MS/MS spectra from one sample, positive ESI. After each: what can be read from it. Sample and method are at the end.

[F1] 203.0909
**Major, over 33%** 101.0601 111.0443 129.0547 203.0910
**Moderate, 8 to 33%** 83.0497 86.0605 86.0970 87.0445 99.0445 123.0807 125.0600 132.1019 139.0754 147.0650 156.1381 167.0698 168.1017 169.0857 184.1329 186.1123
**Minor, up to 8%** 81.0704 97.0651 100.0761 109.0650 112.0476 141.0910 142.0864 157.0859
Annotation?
Composition C9H15O5+; not identified further. Estimated probability 0.98. Retention time: 0.8 min.
Peak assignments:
203.0910 C9H15O5+ (precursor)
167.0698 C9H11O3+ (2 H2O lost)
157.0859 C8H13O3+ (CH2O2 lost)
147.0650 C6H11O4+ (C3H4O lost)
141.0910 C8H13O2+ (CH2O3 lost)
139.0754 C8H11O2+ (CH2O2 + H2O lost)
129.0547 C6H9O3+ (C3H6O2 lost)
125.0600 C7H9O2+ (C2H6O3 lost)
123.0807 C8H11O+ (CH4O4 lost)
111.0443 C6H7O2+ (C3H8O3 lost)
109.0650 C7H9O+ (C2H6O4 lost)
101.0601 C5H9O2+
99.0445 C5H7O2+
97.0651 C6H9O+
87.0445 C4H7O2+
83.0497 C5H7O+
81.0704 C6H9+

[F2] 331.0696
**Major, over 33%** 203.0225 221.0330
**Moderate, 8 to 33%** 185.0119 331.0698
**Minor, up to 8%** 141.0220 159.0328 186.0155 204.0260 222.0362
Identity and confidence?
Unassigned. Retention time: 0.9 min.

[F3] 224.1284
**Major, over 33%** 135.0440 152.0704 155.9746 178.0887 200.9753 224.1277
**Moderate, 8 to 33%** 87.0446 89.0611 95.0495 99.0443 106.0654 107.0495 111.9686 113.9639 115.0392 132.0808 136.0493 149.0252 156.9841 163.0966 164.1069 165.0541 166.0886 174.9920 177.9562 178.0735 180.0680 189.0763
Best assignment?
Composition C12H18NO3+; not identified further. Likely class: Carboxylic acids and derivatives. Estimated probability 0.95. Retention time: 0.6 min.
Peak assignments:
224.1277 C12H18NO3+ (precursor)
165.0541 C9H9O3+ (C3H9N lost)
164.1069 C10H14NO+ (C2H4O2 lost)
152.0704 C8H10NO2+ (C4H8O lost)
135.0440 C8H7O2+ (C4H11NO lost)
132.0808 C9H10N+ (C3H8O3 lost)
115.0392 C5H7O3+
107.0495 C7H7O+
106.0654 C7H8N+
99.0443 C5H7O2+
95.0495 C6H7O+
87.0446 C4H7O2+

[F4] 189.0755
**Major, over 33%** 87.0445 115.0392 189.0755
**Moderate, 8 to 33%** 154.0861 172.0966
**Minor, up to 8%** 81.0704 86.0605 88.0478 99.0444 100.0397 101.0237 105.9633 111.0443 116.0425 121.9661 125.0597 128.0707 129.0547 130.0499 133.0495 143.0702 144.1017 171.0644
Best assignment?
Composition C8H13O5+; not identified further. Estimated probability 0.99. Retention time: 0.6 min.
Peak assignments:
189.0755 C8H13O5+ (precursor)
171.0644 C8H11O4+ (H2O lost)
143.0702 C7H11O3+ (CH2O2 lost)
133.0495 C5H9O4+ (C3H4O lost)
115.0392 C5H7O3+ (C3H6O2 lost)
87.0445 C4H7O2+

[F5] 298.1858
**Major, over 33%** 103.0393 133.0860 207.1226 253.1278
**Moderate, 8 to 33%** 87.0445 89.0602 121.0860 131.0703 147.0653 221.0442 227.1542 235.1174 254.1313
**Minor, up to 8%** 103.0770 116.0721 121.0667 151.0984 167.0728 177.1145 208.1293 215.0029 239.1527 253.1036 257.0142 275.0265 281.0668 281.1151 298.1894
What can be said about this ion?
C12H28NO7+; most likely C12H24O7 as [M+NH4]+. No structure assigned. Likely class: Carboxylic acids and derivatives. Estimated probability 0.95. Retention time: 0.7 min.
Peak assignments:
298.1894 C12H28NO7+ (precursor)
253.1278 C10H21O7+ (C2H7N lost)
235.1174 C10H19O6+ (C2H9NO lost)
207.1226 C9H19O5+ (C3H9NO2 lost)
147.0653 C6H11O4+
131.0703 C6H11O3+
121.0860 C5H13O3+
103.0393 C4H7O3+
89.0602 C4H9O2+
87.0445 C4H7O2+
Structure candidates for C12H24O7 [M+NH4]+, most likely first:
0.48 CCOC(=O)COCCOCCOCCOCCO
0.52 other

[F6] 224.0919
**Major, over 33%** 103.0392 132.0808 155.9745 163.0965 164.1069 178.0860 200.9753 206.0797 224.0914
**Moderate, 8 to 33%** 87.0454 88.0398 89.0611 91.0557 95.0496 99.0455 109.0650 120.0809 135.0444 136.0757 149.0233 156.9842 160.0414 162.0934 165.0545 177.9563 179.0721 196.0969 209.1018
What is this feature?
Composition C11H14NO4+; not identified further. Estimated probability 0.97. Retention time: 0.7 min.
Peak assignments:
224.0914 C11H14NO4+ (precursor)
196.0969 C10H14NO3+ (CO lost)
178.0860 C10H12NO2+ (CH2O2 lost)
165.0545 C9H9O3+ (C2H5NO lost)
149.0233 C8H5O3+ (C3H9NO lost)
136.0757 C8H10NO+ (C3H4O3 lost)
135.0444 C8H7O2+ (C3H7NO2 lost)
132.0808 C9H10N+ (C2H4O4 lost)
120.0809 C8H10N+
109.0650 C7H9O+
103.0392 C4H7O3+
95.0496 C6H7O+
88.0398 C3H6NO2+

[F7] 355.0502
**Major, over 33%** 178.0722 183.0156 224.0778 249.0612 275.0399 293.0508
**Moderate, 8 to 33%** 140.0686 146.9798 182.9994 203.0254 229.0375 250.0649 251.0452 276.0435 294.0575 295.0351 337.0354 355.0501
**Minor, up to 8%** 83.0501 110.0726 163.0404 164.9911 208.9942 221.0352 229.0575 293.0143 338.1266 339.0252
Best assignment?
No annotation. Retention time: 0.9 min.

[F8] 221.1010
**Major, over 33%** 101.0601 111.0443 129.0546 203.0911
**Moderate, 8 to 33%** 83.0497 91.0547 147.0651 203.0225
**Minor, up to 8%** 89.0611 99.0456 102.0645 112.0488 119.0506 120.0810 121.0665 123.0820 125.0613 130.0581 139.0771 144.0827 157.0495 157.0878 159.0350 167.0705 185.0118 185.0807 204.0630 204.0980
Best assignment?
C9H17O6+; most likely C9H16O6 as [M+H]+. No structure assigned. Estimated probability 0.98. Retention time: 0.9 min.
Peak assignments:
203.0911 C9H15O5+ (H2O lost)
185.0807 C9H13O4+ (2 H2O lost)
167.0705 C9H11O3+ (3 H2O lost)
157.0495 C7H9O4+ (C2H8O2 lost)
147.0651 C6H11O4+ (C3H6O2 lost)
129.0546 C6H9O3+ (C3H8O3 lost)
111.0443 C6H7O2+
101.0601 C5H9O2+
91.0547 C7H7+
83.0497 C5H7O+
Structure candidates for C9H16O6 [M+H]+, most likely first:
0.16 6-(2,3-dihydroxypropoxy)-6-oxohexanoic acid, O=C(O)CCCCC(=O)OCC(O)CO
0.04 6-(1,3-dihydroxypropan-2-yloxy)-6-oxohexanoic acid, O=C(O)CCCCC(=O)OC(CO)CO
0.80 other

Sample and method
Source given for the study: environmental samples
MS platform: Q Exactive
Extract: 50% ethanol swab
Setting: roommates apartment
Material: surface swab
Project: MS Human Habitat Group 4
MassIVE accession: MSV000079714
